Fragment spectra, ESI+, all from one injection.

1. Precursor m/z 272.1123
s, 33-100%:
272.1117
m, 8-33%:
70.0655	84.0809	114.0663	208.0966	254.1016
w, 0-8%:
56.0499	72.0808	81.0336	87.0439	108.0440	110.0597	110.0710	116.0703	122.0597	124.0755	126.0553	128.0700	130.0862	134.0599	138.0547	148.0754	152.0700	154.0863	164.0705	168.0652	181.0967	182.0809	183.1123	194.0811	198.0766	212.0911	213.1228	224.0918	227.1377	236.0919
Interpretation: Composition C12H18NO6+; not identified further. Another ion of the same compound would help confirm this. Observed at 20 s.
Peaks: 272.1117 precursor; 254.1016 C12H16NO5+ (H2O lost); 236.0919 C12H14NO4+ (2 H2O lost); 224.0918 C11H14NO4+ (CH4O2 lost); 212.0911 C10H14NO4+ (C2H4O2 lost); 208.0966 C11H14NO3+ (CH2O2 + H2O lost); 198.0766 C9H12NO4+ (C3H6O2 lost); 194.0811 C10H12NO3+ (C2H6O3 lost); 182.0809 C9H12NO3+ (C3H6O3 lost); 168.0652 C8H10NO3+; 164.0705 C9H10NO2+; 154.0863 C8H12NO2+; 152.0700 C8H10NO2+; 148.0754 C9H10NO+; 138.0547 C7H8NO2+; 134.0599 C8H8NO+; 130.0862 C6H12NO2+; 128.0700 C6H10NO2+; 126.0553 C6H8NO2+; 124.0755 C7H10NO+; 122.0597 C7H8NO+; 116.0703 C5H10NO2+; 110.0597 C6H8NO+; 108.0440 C6H6NO+; 87.0439 C4H7O2+; 84.0809 C5H10N+; 81.0336 C5H5O+; 72.0808 C4H10N+; 70.0655 C4H8N+; 56.0499 C3H6N+

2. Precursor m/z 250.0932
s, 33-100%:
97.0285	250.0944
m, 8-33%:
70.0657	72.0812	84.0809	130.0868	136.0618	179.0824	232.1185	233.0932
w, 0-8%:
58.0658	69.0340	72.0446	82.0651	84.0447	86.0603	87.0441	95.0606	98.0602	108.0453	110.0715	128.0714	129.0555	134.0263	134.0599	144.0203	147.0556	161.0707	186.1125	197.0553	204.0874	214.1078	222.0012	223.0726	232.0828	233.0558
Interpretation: Tentative composition C10H12N5O3+. Observed at 19 s.
Peaks: 250.0944 precursor; 232.0828 C10H10N5O2+ (H2O lost); 204.0874 C9H10N5O+ (CH2O2 lost); 179.0824 C9H11N2O2+ (CHN3O lost); 161.0707 C9H9N2O+ (CH3N3O2 lost); 147.0556 C8H7N2O+; 136.0618 C5H6N5+; 134.0599 C8H8NO+; 129.0555 C6H9O3+; 128.0714 C6H10NO2+; 110.0715 C5H8N3+; 108.0453 C6H6NO+; 98.0602 C5H8NO+; 97.0285 C5H5O2+; 95.0606 C5H7N2+; 87.0441 C4H7O2+; 86.0603 C4H8NO+; 84.0447 C4H6NO+; 82.0651 C5H8N+; 72.0446 C3H6NO+; 70.0657 C4H8N+; 69.0340 C4H5O+; 58.0658 C3H8N+

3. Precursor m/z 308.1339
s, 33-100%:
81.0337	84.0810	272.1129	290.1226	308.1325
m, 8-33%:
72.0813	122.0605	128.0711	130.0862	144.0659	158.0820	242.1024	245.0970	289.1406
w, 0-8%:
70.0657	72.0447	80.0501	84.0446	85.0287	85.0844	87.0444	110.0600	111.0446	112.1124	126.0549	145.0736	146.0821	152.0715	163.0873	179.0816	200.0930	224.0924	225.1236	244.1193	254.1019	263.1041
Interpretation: C12H22NO8+; most likely C12H21NO8 as [M+H]+. No structure assigned. Observed at 19 s.
Peaks: 308.1325 precursor; 290.1226 C12H20NO7+ (H2O lost); 272.1129 C12H18NO6+ (2 H2O lost); 254.1019 C12H16NO5+ (3 H2O lost); 242.1024 C11H16NO5+ (CH6O3 lost); 224.0924 C11H14NO4+ (CH8O4 lost); 158.0820 C7H12NO3+; 152.0715 C8H10NO2+; 146.0821 C6H12NO3+; 144.0659 C6H10NO3+; 130.0862 C6H12NO2+; 128.0711 C6H10NO2+; 126.0549 C6H8NO2+; 122.0605 C7H8NO+; 112.1124 C7H14N+; 111.0446 C6H7O2+; 110.0600 C6H8NO+; 87.0444 C4H7O2+; 85.0287 C4H5O2+; 84.0810 C5H10N+; 84.0446 C4H6NO+; 81.0337 C5H5O+; 80.0501 C5H6N+; 72.0813 C4H10N+; 72.0447 C3H6NO+; 70.0657 C4H8N+

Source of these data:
Organism: Mus musculus
Mass spectrometer: Q Exactive
Preparation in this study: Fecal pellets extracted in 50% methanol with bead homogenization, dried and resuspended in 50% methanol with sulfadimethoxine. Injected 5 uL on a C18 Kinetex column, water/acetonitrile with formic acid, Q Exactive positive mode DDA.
Latitude and longitude as deposited: 40.10 N, 107.25 W
Method: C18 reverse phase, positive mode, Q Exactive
Social defeat: SD
Setting: normal light:dark cycle
Time: day -1
Strain: C57BL/6N
Treatment: vehicle (borate-buffered saline)
Material: feces
Study: ONR Primary - Stool
